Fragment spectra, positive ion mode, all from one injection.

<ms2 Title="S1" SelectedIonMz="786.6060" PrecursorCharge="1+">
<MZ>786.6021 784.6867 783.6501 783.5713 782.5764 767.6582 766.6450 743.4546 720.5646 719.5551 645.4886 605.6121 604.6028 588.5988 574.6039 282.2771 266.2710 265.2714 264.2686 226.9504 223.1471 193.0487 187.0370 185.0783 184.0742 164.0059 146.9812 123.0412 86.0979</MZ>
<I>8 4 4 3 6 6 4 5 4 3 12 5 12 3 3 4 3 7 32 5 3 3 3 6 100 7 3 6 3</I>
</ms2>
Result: The ion is C44H85NO8P+. Class: Glycerophospholipids. (p = 1.00). Retention time: 707 s.
Annotated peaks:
264.2686 C18H34N+
604.6028 C40H78NO2+
645.4886 C36H70O7P+
786.6021 C44H85NO8P+ precursor

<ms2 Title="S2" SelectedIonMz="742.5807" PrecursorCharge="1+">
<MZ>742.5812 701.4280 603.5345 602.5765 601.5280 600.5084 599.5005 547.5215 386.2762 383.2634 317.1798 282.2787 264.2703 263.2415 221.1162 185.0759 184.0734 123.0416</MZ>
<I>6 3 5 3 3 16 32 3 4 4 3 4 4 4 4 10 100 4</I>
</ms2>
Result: ether phosphatidylcholine; PC O-34:3; C42H80NO7P; [M+H]+. Retention time: 612 s.
Annotated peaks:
603.5345 C39H71O4+
742.5812 C42H81NO7P+ precursor

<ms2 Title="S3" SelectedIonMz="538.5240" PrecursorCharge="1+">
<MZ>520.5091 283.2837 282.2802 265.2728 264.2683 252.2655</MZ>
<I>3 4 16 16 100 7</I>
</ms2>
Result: [M+H]+ of Cer 18:1;O2/16:0, C34H67NO3 (rule-based lipid annotation). Retention time: 648 s.
Annotated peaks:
264.2683 C18H34N+
282.2802 C18H36NO+

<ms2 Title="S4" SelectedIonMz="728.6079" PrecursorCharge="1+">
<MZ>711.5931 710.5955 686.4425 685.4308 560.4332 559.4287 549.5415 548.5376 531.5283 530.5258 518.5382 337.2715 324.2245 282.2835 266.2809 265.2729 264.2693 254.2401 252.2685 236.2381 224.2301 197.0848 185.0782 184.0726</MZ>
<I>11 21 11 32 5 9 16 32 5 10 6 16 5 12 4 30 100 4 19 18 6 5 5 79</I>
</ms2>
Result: Fragments are those of a hexosylceramide. Mass fits HexCer 18:1;O2/18:0, C42H81NO8, as [M+H]+. Double-bond positions are not determined. Retention time: 624 s.
Annotated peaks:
236.2381 C16H30N+
252.2685 C17H34N+
264.2693 C18H34N+
710.5955 C42H80NO7+

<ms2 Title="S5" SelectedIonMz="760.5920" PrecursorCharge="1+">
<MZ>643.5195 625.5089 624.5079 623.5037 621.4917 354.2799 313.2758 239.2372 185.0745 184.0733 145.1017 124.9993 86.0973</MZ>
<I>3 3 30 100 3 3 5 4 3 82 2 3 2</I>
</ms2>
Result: [M+H]+ of PC 34:1, C42H82NO8P (rule-based lipid annotation). Retention time: 725 s.

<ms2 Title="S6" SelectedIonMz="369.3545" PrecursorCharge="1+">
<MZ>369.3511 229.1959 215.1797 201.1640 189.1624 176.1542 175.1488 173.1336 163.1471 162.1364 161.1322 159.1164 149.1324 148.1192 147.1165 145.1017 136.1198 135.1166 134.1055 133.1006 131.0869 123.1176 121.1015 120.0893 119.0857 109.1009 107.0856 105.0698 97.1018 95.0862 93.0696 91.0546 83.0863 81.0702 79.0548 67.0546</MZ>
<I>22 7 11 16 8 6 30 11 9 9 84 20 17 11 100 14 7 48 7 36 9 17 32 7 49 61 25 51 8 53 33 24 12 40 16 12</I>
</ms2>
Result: The ion is C27H45+. Class: Steroids and steroid derivatives. (p = 1.00). Retention time: 630 s.
Annotated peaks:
67.0546 C5H7+
79.0548 C6H7+
81.0702 C6H9+
83.0863 C6H11+
91.0546 C7H7+
93.0696 C7H9+
95.0862 C7H11+
97.1018 C7H13+
105.0698 C8H9+
107.0856 C8H11+
109.1009 C8H13+
119.0857 C9H11+
121.1015 C9H13+
123.1176 C9H15+
133.1006 C10H13+
135.1166 C10H15+
145.1017 C11H13+
147.1165 C11H15+
149.1324 C11H17+
159.1164 C12H15+
161.1322 C12H17+
173.1336 C13H17+
175.1488 C13H19+
201.1640 C15H21+
215.1797 C16H23+
229.1959 C17H25+
369.3511 C27H45+ precursor

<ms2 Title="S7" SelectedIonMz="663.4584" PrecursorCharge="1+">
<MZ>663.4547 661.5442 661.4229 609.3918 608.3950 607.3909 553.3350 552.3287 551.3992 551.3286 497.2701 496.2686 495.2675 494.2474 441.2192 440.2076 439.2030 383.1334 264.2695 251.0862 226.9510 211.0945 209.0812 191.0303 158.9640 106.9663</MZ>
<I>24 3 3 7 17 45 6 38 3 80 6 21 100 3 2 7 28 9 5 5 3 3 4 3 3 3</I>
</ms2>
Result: [M+H]+ of Tris(2,4-di-tert-butylphenyl)phosphate (C42H63O4P); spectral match. CC(C)(C)c1ccc(OP(=O)(Oc2ccc(C(C)(C)C)cc2C(C)(C)C)Oc2ccc(C(C)(C)C)cc2C(C)(C)C)c(C(C)(C)C)c1. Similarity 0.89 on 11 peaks. Retention time: 674 s.
Annotated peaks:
439.2030 C26H32O4P+
495.2675 C30H40O4P+
551.3286 C34H48O4P+
607.3909 C38H56O4P+
663.4547 C42H64O4P+ precursor

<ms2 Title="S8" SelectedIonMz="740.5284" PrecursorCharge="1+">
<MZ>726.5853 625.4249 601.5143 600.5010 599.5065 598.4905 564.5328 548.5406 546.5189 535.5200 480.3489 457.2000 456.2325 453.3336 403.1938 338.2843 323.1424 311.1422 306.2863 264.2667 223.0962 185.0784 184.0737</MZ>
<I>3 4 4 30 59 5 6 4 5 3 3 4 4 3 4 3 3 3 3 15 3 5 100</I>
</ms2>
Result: The ion is C41H75NO8P+. Class: Glycerophospholipids. (p = 1.00). Retention time: 613 s.
Annotated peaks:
457.2000 C22H34O8P+
548.5406 C36H70NO2+
599.5065 C39H67O4+
600.5010 C38H66NO4+
625.4249 C35H62O7P+

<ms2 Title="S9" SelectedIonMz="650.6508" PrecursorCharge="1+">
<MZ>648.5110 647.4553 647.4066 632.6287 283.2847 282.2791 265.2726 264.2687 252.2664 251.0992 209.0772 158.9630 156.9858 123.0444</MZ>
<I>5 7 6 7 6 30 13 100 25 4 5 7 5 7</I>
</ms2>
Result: Cer 18:1;O2/24:0, C42H83NO3, [M+H]+; ceramide by its class-specific fragments. Retention time: 705 s.
Annotated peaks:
123.0444 C7H7O2+
264.2687 C18H34N+
282.2791 C18H36NO+

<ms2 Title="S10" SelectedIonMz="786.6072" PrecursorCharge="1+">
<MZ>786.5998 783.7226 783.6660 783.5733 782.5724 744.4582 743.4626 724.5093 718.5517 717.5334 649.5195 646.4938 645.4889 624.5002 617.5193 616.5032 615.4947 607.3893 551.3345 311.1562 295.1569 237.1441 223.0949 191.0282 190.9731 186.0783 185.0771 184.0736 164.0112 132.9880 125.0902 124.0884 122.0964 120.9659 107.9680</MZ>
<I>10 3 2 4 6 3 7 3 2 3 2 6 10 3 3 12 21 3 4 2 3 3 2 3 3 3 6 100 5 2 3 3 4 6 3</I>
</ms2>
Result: [M+H]+ of PC 36:2, C44H84NO8P (rule-based lipid annotation). Retention time: 683 s.
Annotated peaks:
122.0964 C8H12N+
164.0112 C4H7NO4P+
645.4889 C36H70O7P+
786.5998 C44H85NO8P+ precursor

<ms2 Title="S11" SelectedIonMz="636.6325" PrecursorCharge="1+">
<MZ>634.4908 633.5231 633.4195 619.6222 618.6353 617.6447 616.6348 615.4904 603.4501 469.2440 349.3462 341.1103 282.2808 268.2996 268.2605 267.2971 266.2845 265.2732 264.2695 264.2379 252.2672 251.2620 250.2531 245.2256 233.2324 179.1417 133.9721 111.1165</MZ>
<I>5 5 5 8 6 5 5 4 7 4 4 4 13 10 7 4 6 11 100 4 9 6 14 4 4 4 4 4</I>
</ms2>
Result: [M+H]+ of Cer 18:1;O2/23:0, C41H81NO3 (rule-based lipid annotation). Retention time: 620 s.
Annotated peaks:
111.1165 C8H15+
250.2531 C17H32N+
264.2695 C18H34N+
266.2845 C18H36N+
268.2996 C18H38N+
349.3462 C24H45O+

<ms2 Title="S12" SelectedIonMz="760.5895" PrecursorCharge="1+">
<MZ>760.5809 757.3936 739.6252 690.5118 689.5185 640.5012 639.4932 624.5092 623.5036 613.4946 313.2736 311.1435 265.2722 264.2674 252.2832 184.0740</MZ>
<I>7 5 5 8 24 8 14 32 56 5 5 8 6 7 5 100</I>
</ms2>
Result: [M+H]+ of PC 34:1, C42H82NO8P (rule-based lipid annotation). Retention time: 661 s.
Annotated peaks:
313.2736 C19H37O3+
613.4946 C36H70O5P+
760.5809 C42H83NO8P+ precursor

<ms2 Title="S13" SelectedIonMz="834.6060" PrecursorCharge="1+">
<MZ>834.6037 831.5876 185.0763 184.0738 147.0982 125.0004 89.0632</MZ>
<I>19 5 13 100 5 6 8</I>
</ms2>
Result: PC 40:6, C48H84NO8P, [M+H]+; phosphatidylcholine by its class-specific fragments. Retention time: 631 s.
Annotated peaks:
125.0004 C2H6O4P+
834.6037 C48H85NO8P+ precursor

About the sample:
Organism: Homo sapiens
MS platform: maXis
Sample: clinical group: inflammatory bowel disease; material: blood serum
Dataset: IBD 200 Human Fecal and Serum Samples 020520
Keywords: human, fecal, IBD
Accession: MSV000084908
